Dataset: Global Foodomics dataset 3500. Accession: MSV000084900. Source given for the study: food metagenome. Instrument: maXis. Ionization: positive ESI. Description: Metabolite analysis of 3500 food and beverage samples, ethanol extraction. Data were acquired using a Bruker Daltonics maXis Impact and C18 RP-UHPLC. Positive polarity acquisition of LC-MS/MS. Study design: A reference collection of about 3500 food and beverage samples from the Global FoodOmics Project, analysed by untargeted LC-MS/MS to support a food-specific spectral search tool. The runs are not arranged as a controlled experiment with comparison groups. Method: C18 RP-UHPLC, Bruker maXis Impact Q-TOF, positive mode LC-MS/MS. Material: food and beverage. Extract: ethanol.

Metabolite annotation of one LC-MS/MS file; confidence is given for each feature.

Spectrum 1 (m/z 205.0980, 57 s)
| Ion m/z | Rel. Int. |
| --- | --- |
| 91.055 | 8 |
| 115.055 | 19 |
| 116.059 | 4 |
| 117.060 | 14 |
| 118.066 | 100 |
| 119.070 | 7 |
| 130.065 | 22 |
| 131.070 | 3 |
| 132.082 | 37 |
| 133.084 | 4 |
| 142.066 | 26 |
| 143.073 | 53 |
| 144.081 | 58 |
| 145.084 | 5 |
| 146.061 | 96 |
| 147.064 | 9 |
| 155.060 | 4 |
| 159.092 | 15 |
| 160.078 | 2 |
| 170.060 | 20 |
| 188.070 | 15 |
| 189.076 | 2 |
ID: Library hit: Tryptophan; C11H12N2O2; [M+H]+; NC(Cc1c[nH]c2ccccc12)C(=O)O.
Fragment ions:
91.055 C7H7+
115.055 C9H7+
118.066 C8H8N+ (*c1c[nH]c2ccccc12)
130.065 C9H8N+ indolylmethyl (quinolinium)
132.082 C9H10N+ (*Cc1c[nH]c2ccccc12)
142.066 C10H8N+
143.073 C10H9N+•
144.081 C10H10N+
146.061 C9H8NO+
159.092 C10H11N2+ tryptophan immonium
170.060 C11H8NO+

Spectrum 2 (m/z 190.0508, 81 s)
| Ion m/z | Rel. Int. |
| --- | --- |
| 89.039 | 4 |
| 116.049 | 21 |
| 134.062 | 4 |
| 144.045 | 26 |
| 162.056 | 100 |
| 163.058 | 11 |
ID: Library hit: Kynurenic acid; C10H7NO3; [M+H]+; O=C(O)c1cc(=O)c2ccccc2[nH]1. Alternative with the same formula: 1-oxo-1,2-dihydroisoquinoline-3-carboxylic acid (O=C(O)c1cc2ccccc2c(=O)[nH]1).
Fragment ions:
89.039 C7H5+
116.049 C8H6N+
134.062 C8H8NO+
144.045 C9H6NO+
162.056 C9H8NO2+

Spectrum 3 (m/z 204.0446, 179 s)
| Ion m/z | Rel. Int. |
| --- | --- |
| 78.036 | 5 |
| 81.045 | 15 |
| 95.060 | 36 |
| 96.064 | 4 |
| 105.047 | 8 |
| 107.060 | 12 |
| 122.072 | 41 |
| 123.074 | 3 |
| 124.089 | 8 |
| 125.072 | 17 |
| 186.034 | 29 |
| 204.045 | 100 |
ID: Ion C6H10N3O3S+, likely [M+H]+ of C6H9N3O3S; structure open.
Fragment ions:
81.045 C4H5N2+
95.060 C5H7N2+
122.072 C6H8N3+
124.089 C6H10N3+
125.072 C6H9N2O+
186.034 C6H8N3O2S+
204.045 precursor

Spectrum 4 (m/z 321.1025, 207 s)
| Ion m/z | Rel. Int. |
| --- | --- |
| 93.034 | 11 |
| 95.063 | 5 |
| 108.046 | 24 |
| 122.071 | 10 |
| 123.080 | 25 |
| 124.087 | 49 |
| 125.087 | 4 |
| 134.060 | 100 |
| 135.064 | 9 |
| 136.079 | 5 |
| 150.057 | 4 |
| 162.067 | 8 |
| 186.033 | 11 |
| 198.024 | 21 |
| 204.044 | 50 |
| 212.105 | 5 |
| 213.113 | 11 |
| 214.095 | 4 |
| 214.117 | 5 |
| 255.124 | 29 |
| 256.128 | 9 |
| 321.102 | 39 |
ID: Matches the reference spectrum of N4-Acetylsulfamethazine. Formula C14H16N4O3S, ion [M+H]+, structure CC(=O)Nc1ccc(S(=O)(=O)Nc2nc(C)cc(C)n2)cc1.
Fragment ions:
122.071 C6H8N3+ (*Nc1nc(C)cc(C)n1)
123.080 C6H9N3+•
124.087 C6H10N3+ (*Nc1nc(C)cc(C)n1)
134.060 C8H8NO+ (*c1ccc(NC(C)=O)cc1)
150.057 C8H8NO2+
162.067 C8H8N3O+
186.033 C6H8N3O2S+ (*S(=O)(=O)Nc1nc(C)cc(C)n1)
198.024 C8H8NO3S+ (*S(=O)(=O)c1ccc(NC(C)=O)cc1)
204.044 C6H10N3O3S+
212.105 C9H14N3O3+
255.124 C14H15N4O+
321.102 precursor

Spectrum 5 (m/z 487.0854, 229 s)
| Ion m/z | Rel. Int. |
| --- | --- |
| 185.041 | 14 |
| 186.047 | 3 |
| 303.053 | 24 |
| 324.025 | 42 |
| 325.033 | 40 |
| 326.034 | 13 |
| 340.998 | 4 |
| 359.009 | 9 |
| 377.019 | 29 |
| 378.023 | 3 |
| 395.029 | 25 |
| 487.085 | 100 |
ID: Hyperoside, O=c1c(OC2OC(CO)C(O)C(O)C2O)c(-c2ccc(O)c(O)c2)oc2cc(O)cc(O)c12 or a close isomer (C21H20O12, [M+Na]+). Class: Flavonoids.
Structure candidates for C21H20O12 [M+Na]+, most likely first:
0.41 Hyperoside, O=c1c(OC2OC(CO)C(O)C(O)C2O)c(-c2ccc(O)c(O)c2)oc2cc(O)cc(O)c12
0.04 Spiraeoside, O=c1c(O)c(-c2ccc(OC3OC(CO)C(O)C(O)C3O)c(O)c2)oc2cc(O)cc(O)c12
0.55 none of these
Fragment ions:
303.053 C15H11O7+
324.025 C15H9NaO7+•
325.033 C15H10NaO7+
395.029 C16H11O12+
487.085 precursor

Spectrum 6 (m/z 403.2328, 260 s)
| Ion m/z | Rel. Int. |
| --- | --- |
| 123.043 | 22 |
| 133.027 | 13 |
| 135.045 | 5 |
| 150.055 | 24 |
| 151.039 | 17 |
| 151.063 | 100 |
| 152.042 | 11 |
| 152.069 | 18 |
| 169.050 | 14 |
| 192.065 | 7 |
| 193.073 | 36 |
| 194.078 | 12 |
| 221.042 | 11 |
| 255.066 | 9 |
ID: Not annotated.

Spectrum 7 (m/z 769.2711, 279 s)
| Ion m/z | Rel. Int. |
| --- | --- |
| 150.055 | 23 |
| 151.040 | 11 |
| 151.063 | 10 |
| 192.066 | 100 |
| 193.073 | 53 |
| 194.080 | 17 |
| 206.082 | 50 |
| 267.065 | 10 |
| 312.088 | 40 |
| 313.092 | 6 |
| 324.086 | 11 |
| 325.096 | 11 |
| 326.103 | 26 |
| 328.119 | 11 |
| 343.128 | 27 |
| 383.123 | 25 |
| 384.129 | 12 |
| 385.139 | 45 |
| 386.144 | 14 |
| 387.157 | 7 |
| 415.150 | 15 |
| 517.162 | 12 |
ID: Unassigned.

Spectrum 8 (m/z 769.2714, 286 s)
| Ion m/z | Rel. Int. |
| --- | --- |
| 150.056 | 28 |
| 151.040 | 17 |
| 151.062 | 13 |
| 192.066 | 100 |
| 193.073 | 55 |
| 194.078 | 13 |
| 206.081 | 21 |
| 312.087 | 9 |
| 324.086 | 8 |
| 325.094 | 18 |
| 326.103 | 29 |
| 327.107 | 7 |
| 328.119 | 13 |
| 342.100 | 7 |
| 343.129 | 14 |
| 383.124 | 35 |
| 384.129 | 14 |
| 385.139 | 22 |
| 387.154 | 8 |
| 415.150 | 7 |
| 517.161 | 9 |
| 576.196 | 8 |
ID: No annotation.

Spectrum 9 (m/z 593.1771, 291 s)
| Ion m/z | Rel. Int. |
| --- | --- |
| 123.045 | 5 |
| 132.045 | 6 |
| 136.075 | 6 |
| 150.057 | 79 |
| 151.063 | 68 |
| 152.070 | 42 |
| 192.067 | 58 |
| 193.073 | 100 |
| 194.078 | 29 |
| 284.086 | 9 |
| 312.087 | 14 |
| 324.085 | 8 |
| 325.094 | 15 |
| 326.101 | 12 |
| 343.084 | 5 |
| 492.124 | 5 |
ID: Unknown.

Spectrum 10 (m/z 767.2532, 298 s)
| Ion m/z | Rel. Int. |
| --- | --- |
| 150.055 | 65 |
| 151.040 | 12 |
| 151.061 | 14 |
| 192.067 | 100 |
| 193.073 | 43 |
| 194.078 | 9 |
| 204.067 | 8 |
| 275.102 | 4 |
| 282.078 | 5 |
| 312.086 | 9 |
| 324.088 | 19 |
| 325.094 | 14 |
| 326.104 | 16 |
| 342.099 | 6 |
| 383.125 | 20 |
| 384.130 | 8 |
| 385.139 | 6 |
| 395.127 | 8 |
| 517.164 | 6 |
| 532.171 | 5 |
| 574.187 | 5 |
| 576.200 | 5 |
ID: No annotation.

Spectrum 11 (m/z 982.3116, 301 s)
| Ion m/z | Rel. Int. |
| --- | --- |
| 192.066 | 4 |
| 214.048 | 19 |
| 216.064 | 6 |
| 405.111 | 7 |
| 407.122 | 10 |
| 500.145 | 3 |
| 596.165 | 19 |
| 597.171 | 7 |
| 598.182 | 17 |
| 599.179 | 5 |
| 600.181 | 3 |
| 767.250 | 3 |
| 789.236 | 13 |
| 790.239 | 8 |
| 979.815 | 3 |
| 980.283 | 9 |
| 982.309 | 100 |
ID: Not annotated.

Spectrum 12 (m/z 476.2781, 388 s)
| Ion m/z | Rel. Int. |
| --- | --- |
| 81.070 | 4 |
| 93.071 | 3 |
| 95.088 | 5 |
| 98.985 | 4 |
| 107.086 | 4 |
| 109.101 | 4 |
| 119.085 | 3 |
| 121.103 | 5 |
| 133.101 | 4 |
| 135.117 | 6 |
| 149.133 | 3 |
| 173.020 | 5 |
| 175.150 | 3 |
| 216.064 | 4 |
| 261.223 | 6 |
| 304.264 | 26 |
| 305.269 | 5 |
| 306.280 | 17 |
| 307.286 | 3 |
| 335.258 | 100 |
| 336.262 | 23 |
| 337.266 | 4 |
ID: LPE 18:3, C23H42NO7P, [M+H]+; lysophosphatidylethanolamine by its class-specific fragments. The chain is known only by its carbons and double bonds.
Fragment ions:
81.070 C6H9+
109.101 C8H13+
121.103 C9H13+
135.117 C10H15+
216.064 C5H15NO6P+
261.223 C18H29O+
304.264 C20H34NO+
306.280 C20H36NO+
335.258 C21H35O3+

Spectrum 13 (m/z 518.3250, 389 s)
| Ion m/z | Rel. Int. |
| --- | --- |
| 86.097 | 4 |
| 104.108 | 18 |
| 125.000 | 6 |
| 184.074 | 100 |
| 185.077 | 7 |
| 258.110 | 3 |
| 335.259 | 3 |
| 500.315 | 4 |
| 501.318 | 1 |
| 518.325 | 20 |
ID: Fragments are those of a lysophosphatidylcholine. Mass fits LPC 18:3, C26H48NO7P, as [M+H]+.
Fragment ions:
86.097 C5H12N+
104.108 C5H14NO+
125.000 C2H6O4P+
184.074 C5H15NO4P+
500.315 C26H47NO6P+
518.325 precursor

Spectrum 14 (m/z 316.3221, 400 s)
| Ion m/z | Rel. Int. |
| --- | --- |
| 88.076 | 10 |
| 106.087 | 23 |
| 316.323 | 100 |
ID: Composition C19H42NO2+; not identified further.

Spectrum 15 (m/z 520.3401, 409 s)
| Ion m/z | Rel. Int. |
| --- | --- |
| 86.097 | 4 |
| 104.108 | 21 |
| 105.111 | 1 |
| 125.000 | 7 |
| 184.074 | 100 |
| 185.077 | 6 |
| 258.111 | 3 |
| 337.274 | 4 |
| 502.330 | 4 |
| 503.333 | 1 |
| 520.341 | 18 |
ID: lysophosphatidylcholine; LPC 18:2; C26H50NO7P; [M+H]+.
Fragment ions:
86.097 C5H12N+
104.108 C5H14NO+
125.000 C2H6O4P+
184.074 C5H15NO4P+
520.341 precursor

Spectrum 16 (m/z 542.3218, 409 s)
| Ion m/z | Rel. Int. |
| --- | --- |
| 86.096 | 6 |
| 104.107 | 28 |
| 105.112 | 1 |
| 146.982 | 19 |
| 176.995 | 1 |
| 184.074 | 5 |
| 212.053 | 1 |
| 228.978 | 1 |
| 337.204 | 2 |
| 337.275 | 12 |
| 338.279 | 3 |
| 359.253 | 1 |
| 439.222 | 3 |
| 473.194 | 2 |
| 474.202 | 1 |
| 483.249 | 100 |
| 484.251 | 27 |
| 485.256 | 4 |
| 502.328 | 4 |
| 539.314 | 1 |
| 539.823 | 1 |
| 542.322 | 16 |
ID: Ion C26H50NNaO7P+, likely [M+Na]+ of C26H50NO7P; structure open.
Fragment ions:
86.096 C5H12N+
104.107 C5H14NO+
146.982 C2H5NaO4P+
483.249 C23H41NaO7P+
542.322 precursor

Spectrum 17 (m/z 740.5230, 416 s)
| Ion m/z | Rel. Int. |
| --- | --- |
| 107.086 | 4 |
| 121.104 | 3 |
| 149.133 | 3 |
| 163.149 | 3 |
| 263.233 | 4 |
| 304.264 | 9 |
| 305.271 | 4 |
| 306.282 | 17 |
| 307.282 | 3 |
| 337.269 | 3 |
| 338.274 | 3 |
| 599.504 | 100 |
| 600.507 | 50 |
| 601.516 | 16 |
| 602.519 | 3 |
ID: Lipid: PE 36:4 (C41H74NO8P, [M+H]+). Only the total of carbons and double bonds is known.
Fragment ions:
304.264 C20H34NO+
306.282 C20H36NO+
599.504 C39H67O4+

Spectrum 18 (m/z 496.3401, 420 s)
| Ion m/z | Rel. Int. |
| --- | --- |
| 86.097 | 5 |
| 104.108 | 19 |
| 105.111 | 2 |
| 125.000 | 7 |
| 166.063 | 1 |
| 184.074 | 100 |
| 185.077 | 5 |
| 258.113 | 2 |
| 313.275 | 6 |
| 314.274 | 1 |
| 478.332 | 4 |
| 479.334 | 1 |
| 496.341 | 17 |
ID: LPC 16:0, C24H50NO7P, [M+H]+; lysophosphatidylcholine by its class-specific fragments.
Fragment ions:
86.097 C5H12N+
104.108 C5H14NO+
125.000 C2H6O4P+
184.074 C5H15NO4P+
313.275 C19H37O3+
478.332 C24H49NO6P+
496.341 precursor

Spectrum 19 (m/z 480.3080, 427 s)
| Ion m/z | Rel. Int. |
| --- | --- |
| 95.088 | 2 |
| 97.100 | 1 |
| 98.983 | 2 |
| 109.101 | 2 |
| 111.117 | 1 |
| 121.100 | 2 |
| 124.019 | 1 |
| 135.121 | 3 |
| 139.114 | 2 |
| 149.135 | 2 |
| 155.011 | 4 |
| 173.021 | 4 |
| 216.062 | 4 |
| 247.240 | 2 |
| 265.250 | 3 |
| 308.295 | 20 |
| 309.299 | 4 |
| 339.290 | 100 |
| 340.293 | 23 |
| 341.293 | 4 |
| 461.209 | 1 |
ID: Fragments are those of a lysophosphatidylethanolamine. Mass fits LPE 18:1, C23H46NO7P, as [M+H]+. The chain is known only by its carbons and double bonds.
Fragment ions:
308.295 C20H38NO+
339.290 C21H39O3+

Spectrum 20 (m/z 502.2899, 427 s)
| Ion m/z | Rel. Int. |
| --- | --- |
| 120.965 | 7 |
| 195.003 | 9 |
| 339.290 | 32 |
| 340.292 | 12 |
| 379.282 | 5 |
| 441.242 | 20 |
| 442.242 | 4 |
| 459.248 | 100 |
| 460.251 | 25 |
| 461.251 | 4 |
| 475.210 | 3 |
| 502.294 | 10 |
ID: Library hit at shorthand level: LPE 18:1 | C23H46NO7P | [M+Na]+.
Fragment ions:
195.003 C3H9NaO6P+
379.282 C21H40NaO4+
441.242 C21H39NaO6P+
459.248 C21H41NaO7P+
502.294 precursor
